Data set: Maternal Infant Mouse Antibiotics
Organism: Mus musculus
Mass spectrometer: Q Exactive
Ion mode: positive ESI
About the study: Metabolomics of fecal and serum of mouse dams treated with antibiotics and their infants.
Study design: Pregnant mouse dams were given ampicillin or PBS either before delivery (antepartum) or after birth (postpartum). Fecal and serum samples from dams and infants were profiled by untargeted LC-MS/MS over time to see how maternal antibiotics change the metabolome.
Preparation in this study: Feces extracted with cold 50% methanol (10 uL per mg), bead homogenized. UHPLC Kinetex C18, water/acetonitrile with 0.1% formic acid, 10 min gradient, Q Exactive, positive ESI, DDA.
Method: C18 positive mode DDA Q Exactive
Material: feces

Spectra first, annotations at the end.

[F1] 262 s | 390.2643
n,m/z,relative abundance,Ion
1,390.264,206,precursor
2,331.189,65,
3,149.024,336,C8H5O3+
4,145.101,38,
5,135.117,49,C10H15+
6,133.101,39,
7,131.086,59,C10H11+
8,119.086,55,C9H11+
9,117.070,35,
10,107.086,40,C8H11+
11,105.070,48,C8H9+
12,95.086,49,C7H11+
13,93.070,60,C7H9+
14,91.054,56,C7H7+
15,86.032,49,
16,85.029,999,C4H5O2+
17,81.070,72,C6H9+
18,79.055,62,C6H7+
19,71.086,50,C5H11+
20,67.055,70,C5H7+
21,60.081,95,C3H10N+
22,57.070,51,C4H9+
[F2] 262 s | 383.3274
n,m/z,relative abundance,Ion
1,383.328,382,precursor
2,368.317,468,
3,365.317,897,C22H41N2O2+ (H2O lost)
4,350.306,167,
5,348.291,453,C22H38NO2+ (H2O + NH3 lost)
6,233.227,184,C17H29+
7,135.117,149,C10H15+
8,132.012,163,
9,130.050,653,C5H8NO3+
10,126.091,302,C7H12NO+
11,123.117,145,C9H15+
12,121.101,331,C9H13+
13,109.101,149,C8H13+
14,95.086,224,C7H11+
15,85.029,720,C4H5O2+
16,81.070,194,C6H9+
17,72.081,999,C4H10N+
18,70.066,145,C4H8N+
19,69.070,251,C5H9+
20,67.055,150,C5H7+
21,60.081,172,C3H10N+
22,57.070,161,C4H9+
[F3] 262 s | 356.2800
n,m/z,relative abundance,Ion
1,356.280,427,precursor
2,297.206,76,C17H29O4+ (C3H9N lost)
3,97.101,48,C7H13+
4,86.032,41,
5,85.029,999,C4H5O2+
6,83.086,35,
7,60.081,130,C3H10N+
[F4] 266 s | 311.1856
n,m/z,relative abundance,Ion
1,293.211,85,
2,293.176,91,C17H25O4+ (H2O lost)
3,255.123,166,C13H19O5+ (C4H8 lost)
4,238.116,138,
5,237.113,999,C13H17O4+ (C4H10O lost)
6,210.121,156,
7,209.118,963,C12H17O3+
8,153.055,129,C8H9O3+
9,139.112,124,C9H15O+
10,135.117,85,C10H15+
11,124.048,109,
12,123.044,117,C7H7O2+
13,121.101,143,C9H13+
14,119.086,78,C9H11+
15,109.101,145,C8H13+
16,107.086,83,C8H11+
17,95.086,197,C7H11+
18,93.070,88,C7H9+
19,83.086,77,C6H11+
20,81.070,82,C6H9+
21,67.055,89,C5H7+
22,57.070,168,C4H9+
[F5] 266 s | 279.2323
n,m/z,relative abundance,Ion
1,279.232,468,precursor
2,261.222,203,C18H29O+ (H2O lost)
3,243.211,95,C18H27+ (2 H2O lost)
4,161.133,160,C12H17+
5,147.117,158,C11H15+
6,137.133,111,C10H17+
7,135.117,202,C10H15+
8,133.101,135,C10H13+
9,123.117,233,C9H15+
10,121.101,256,C9H13+
11,119.086,104,C9H11+
12,109.101,512,C8H13+
13,107.086,154,C8H11+
14,97.101,104,C7H13+
15,95.086,956,C7H11+
16,93.070,187,C7H9+
17,83.086,157,C6H11+
18,81.070,999,C6H9+
19,79.055,122,C6H7+
20,69.070,172,C5H9+
21,67.055,631,C5H7+
22,55.055,105,C4H7+
[F6] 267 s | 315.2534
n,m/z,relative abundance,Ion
1,280.236,117,
2,279.232,427,C18H31O2+ (2 H2O lost)
3,261.222,231,C18H29O+ (3 H2O lost)
4,161.133,149,C12H17+
5,149.060,338,
6,147.117,156,C11H15+
7,137.133,122,C10H17+
8,135.117,185,C10H15+
9,133.101,115,C10H13+
10,123.117,312,C9H15+
11,121.101,242,C9H13+
12,119.086,108,C9H11+
13,109.101,577,C8H13+
14,107.086,140,C8H11+
15,97.101,128,C7H13+
16,95.086,878,C7H11+
17,93.070,154,C7H9+
18,85.065,112,C5H9O+
19,83.086,168,C6H11+
20,81.070,999,C6H9+
21,69.070,172,C5H9+
22,67.055,543,C5H7+
[F7] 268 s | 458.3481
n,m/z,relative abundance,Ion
1,458.348,397,precursor
2,315.254,120,C18H35O4+
3,277.217,54,
4,251.238,43,C17H31O+
5,233.227,43,C17H29+
6,149.133,38,
7,144.102,73,C7H14NO2+
8,135.117,56,C10H15+
9,130.050,46,C5H8NO3+
10,125.096,51,C8H13O+
11,122.027,65,
12,121.101,72,C9H13+
13,109.101,67,C8H13+
14,107.086,49,C8H11+
15,97.101,61,C7H13+
16,95.086,105,C7H11+
17,85.029,999,C4H5O2+
18,83.086,50,C6H11+
19,81.070,79,C6H9+
20,69.070,49,C5H9+
21,67.055,48,C5H7+
22,60.081,215,C3H10N+
[F8] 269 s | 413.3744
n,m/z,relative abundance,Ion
1,413.374,303,precursor
2,396.369,124,
3,395.364,380,C24H47N2O2+ (H2O lost)
4,379.340,106,
5,378.337,337,C24H44NO2+ (H2O + NH3 lost)
6,149.133,74,C11H17+
7,137.060,84,C8H9O2+
8,135.117,172,C10H15+
9,123.117,120,C9H15+
10,121.101,231,C9H13+
11,119.086,180,C9H11+
12,109.101,231,C8H13+
13,107.086,112,C8H11+
14,97.101,87,C7H13+
15,95.086,343,C7H11+
16,93.070,135,C7H9+
17,85.029,999,C4H5O2+
18,81.070,251,C6H9+
19,72.081,392,C4H10N+
20,69.070,115,C5H9+
21,67.055,141,C5H7+
22,60.081,211,C3H10N+
[F9] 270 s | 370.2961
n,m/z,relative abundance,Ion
1,370.296,527,precursor
2,311.222,50,C18H31O4+ (C3H9N lost)
3,209.190,94,C14H25O+
4,191.180,38,
5,171.065,123,C8H11O4+
6,144.102,37,
7,111.117,66,C8H15+
8,111.081,42,C7H11O+
9,97.101,89,C7H13+
10,86.032,47,
11,85.029,999,C4H5O2+
12,83.086,41,C6H11+
13,69.070,113,C5H9+
14,60.081,160,C3H10N+
[F10] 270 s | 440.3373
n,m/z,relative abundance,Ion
1,440.338,408,precursor
2,279.232,69,C18H31O2+
3,265.155,63,
4,177.055,208,C10H9O3+
5,162.113,86,C7H16NO3+
6,147.117,42,C11H15+
7,144.102,63,C7H14NO2+
8,135.117,66,C10H15+
9,123.117,44,C9H15+
10,121.101,99,C9H13+
11,109.101,85,C8H13+
12,107.086,48,C8H11+
13,99.081,47,C6H11O+
14,95.086,185,C7H11+
15,85.029,999,C4H5O2+
16,83.086,40,
17,81.070,191,C6H9+
18,79.055,41,C6H7+
19,71.086,82,C5H11+
20,69.070,44,C5H9+
21,67.055,89,C5H7+
22,60.081,191,C3H10N+
[F11] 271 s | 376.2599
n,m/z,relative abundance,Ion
1,376.260,999,precursor
2,358.249,14,C21H32N3O2+ (H2O lost)
3,303.190,19,
4,302.187,138,C17H24N3O2+ (C4H10O lost)
5,294.190,13,
6,293.186,77,C16H25N2O3+ (C5H9N lost)
7,292.202,47,C16H26N3O2+ (C5H8O lost)
8,275.176,24,C16H23N2O2+
9,219.113,9,C12H15N2O2+
10,218.129,13,C12H16N3O+
11,210.132,5,
12,210.113,7,C11H16NO3+
13,209.129,54,C11H17N2O2+
14,126.055,9,C6H8NO2+
15,57.070,107,C4H9+
[F12] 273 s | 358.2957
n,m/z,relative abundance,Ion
1,358.296,401,precursor
2,299.222,85,C17H31O4+ (C3H9N lost)
3,197.190,35,
4,163.076,164,C10H11O2+
5,105.034,61,C7H5O+
6,86.032,37,
7,85.029,999,C4H5O2+
8,60.081,113,C3H10N+
9,57.070,33,

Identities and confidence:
F1 (390.2643): Ion formula C23H36NO4+; adduct and structure open. Confidence 0.99.
F2 (383.3274): Formula only (level 4): C22H42N2O3, [M+H]+.
F3 (356.2800): CAR 13:1, C20H37NO4, [M+H]+; acylcarnitine by its class-specific fragments. Double-bond position and branching are not determined.
F4 (311.1856): Best ion formula, uncertain: C17H27O5+. Confidence 0.88.
F5 (279.2323): Ion formula C18H31O2+; adduct and structure open. Class: Fatty Acyls. Confidence 1.00.
F6 (315.2534): C18H35O4+; most likely C18H34O4 as [M+H]+. No structure assigned. Confidence 0.79.
Possible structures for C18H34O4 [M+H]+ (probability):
- 18-hydroxy-(9,10)-epoxy-octadecanoate, O=C(O)CCCCCCCC1OC1CCCCCCCCO 0.10
- none of these 0.90
F7 (458.3481): CAR 18:1;O2, C25H47NO6, [M+H]+; acylcarnitine by its class-specific fragments.
F8 (413.3744): Best ion formula, uncertain: C24H49N2O3+.
F9 (370.2961): Fragments are those of a acylcarnitine. Mass fits CAR 14:1, C21H39NO4, as [M+H]+. Double-bond position and branching are not determined.
F10 (440.3373): acylcarnitine; CAR 18:2;O; C25H45NO5; [M+H]+.
F11 (376.2599): Ion formula C21H34N3O3+; adduct and structure open.
F12 (358.2957): Fragments are those of a acylcarnitine. Mass fits CAR 13:0, C20H39NO4, as [M+H]+. The spectrum gives chain length, not branching or attachment site.
